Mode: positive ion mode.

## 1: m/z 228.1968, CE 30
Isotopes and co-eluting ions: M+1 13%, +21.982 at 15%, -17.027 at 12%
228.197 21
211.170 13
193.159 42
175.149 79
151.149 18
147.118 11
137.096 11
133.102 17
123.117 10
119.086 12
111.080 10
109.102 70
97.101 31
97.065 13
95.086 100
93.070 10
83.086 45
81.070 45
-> Peaks explained: 175.149 C13H19+, 95.086 C7H11+. Ion formula C13H26NO2+; adduct and structure open. Class: Fatty Acyls. (p = 1.00). Observed at 2.9 min.

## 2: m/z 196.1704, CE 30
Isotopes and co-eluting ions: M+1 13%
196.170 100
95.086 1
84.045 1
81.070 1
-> Fragments: 95.086 C7H11+, 84.045 C4H6NO+, 81.070 C6H9+. Ion formula C12H22NO+; adduct and structure open. (p = 1.00). Observed at 2.9 min.

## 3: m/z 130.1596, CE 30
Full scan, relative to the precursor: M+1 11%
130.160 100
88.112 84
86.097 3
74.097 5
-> Main product ions: 88.112 C5H14N+, 74.097 C4H12N+. Ion formula C8H20N+; adduct and structure open. Class: Organonitrogen compounds. (p = 1.00). Observed at 2.9 min.

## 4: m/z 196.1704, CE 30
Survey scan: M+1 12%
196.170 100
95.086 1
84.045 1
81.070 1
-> Main product ions: 95.086 C7H11+, 84.045 C4H6NO+, 81.070 C6H9+. Ion formula C12H22NO+; adduct and structure open. (p = 1.00). Observed at 2.9 min.

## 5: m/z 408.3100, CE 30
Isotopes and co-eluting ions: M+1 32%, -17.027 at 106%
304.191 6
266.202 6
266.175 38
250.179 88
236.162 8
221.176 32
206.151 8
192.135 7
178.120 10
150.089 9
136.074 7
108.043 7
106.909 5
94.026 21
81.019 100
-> Unassigned. Observed at 2.9 min.

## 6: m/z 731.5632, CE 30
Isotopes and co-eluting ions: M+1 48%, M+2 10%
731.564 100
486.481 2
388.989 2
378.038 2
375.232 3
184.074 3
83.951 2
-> No confident match or formula. Observed at 2.9 min.

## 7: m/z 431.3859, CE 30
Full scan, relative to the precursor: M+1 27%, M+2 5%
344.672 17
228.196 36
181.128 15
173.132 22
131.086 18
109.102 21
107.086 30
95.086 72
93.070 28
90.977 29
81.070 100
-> Peaks explained: 228.196 C13H26NO2+, 107.086 C8H11+, 95.086 C7H11+, 81.070 C6H9+. The ion is best explained as C24H51N2O4+. Observed at 2.9 min.

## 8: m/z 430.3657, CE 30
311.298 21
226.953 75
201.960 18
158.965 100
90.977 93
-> Unassigned. Observed at 2.9 min.

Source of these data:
Organism or sample type: Homo sapiens
Acquired on: Thermo Q Exactive Plus Orbitrap
Time: time point 17
Method: CSH, positive mode
Material: jejunum lumen supernatant
Sample: factor: Time point 17
Project: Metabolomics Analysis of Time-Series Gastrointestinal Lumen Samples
